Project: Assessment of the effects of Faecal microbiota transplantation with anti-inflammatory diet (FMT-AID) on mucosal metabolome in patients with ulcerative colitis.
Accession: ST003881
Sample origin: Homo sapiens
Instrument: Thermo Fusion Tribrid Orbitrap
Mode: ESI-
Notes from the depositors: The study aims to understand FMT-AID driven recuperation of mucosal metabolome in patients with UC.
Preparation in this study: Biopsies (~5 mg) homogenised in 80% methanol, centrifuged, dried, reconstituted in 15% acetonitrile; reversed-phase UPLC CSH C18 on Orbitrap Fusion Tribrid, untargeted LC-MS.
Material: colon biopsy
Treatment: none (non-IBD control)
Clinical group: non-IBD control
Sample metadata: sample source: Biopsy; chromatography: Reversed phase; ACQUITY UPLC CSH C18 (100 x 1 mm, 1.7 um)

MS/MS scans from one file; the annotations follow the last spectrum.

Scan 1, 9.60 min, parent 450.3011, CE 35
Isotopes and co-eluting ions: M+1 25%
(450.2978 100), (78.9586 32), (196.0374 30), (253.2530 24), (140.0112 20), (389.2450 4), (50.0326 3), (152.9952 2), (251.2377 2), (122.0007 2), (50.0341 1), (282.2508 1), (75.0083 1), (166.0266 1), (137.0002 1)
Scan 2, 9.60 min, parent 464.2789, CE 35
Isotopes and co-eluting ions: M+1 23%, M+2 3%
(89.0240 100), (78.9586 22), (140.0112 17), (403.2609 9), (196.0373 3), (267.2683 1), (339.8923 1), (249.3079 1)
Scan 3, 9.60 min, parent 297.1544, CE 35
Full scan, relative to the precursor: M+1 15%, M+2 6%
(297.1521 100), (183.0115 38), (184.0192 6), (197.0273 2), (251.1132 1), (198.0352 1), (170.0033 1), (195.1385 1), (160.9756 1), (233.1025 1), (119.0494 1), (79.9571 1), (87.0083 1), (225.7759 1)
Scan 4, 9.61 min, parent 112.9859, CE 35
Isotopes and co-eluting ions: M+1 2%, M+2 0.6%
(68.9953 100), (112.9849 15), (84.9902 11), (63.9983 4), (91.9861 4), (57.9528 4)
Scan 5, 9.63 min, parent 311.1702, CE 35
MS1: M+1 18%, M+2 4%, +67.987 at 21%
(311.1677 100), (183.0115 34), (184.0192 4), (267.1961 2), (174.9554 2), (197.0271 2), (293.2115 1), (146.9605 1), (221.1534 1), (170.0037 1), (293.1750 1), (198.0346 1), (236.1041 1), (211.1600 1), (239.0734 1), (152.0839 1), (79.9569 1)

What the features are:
1 (450.3011): Ion formula C22H45NO6P-; adduct and structure open. Likely class: Glycerophospholipids. Estimated probability 1.00.
Assigned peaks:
450.2978 = C22H45NO6P- precursor
389.2450 = C20H38O5P- (C2H7NO lost)
253.2530 = C17H33O- (C5H12NO5P lost)
251.2377 = C17H31O- (C5H14NO5P lost)
196.0374 = C5H11NO5P-
152.9952 = C3H6O5P-
140.0112 = C2H7NO4P-
122.0007 = C2H5NO3P-
78.9586 = O3P-
2 (464.2789): Ion C22H43NO7P-; neutral C22H44NO7P, RDBE 2; structure open.
Assigned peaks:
403.2609 = C21H40O5P- (CH3NO2 lost)
140.0112 = C2H7NO4P-
89.0240 = C3H5O3-
78.9586 = O3P-
3 (297.1544): C16H25O3S-; most likely C16H26O3S as [M-H]-. No structure assigned. Likely class: Benzene and substituted derivatives.
Assigned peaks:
297.1521 = C16H25O3S- precursor
197.0273 = C9H9O3S- (C7H16 lost)
184.0192 = C8H8O3S-•
183.0115 = C8H7O3S- (C8H18 lost)
Possible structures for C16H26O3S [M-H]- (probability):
4-decan-3-ylbenzenesulfonic acid, CCCCCCCC(CC)c1ccc(S(=O)(=O)O)cc1 (0.19)
4-decan-2-ylbenzenesulfonic acid, CCCCCCCCC(C)c1ccc(S(=O)(=O)O)cc1 (0.07)
4-decylbenzenesulfonic acid, CCCCCCCCCCc1ccc(S(=O)(=O)O)cc1 (0.05)
4-decan-5-ylbenzenesulfonic acid, CCCCCC(CCCC)c1ccc(S(=O)(=O)O)cc1 (0.04)
C10-LAS, CCCCCCC(CCC)c1ccc(S(=O)(=O)O)cc1 (0.04)
not listed (0.61)
4 (112.9859): C2F3O2-; most likely C2HF3O2 as [M-H]-. No structure assigned.
Assigned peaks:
112.9849 = C2F3O2- precursor
84.9902 = CF3O- (CO lost)
68.9953 = CF3- (CO2 lost)
Possible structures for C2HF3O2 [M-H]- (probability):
Trifluoroacetic acid, O=C(O)C(F)(F)F (0.42)
2,2-difluoro-2-hydroxyacetyl fluoride, O=C(F)C(O)(F)F (0.16)
difluoromethyl carbonofluoridate, O=C(F)OC(F)F (0.03)
not listed (0.39)
5 (311.1702): Ion formula C17H27O3S-; adduct and structure open. Likely class: Benzene and substituted derivatives. Estimated probability 1.00.
Assigned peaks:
311.1677 = C17H27O3S- precursor
267.1961 = C16H27O3- (CS lost)
197.0271 = C9H9O3S- (C8H18 lost)
184.0192 = C8H8O3S-•
183.0115 = C8H7O3S- (C9H20 lost)
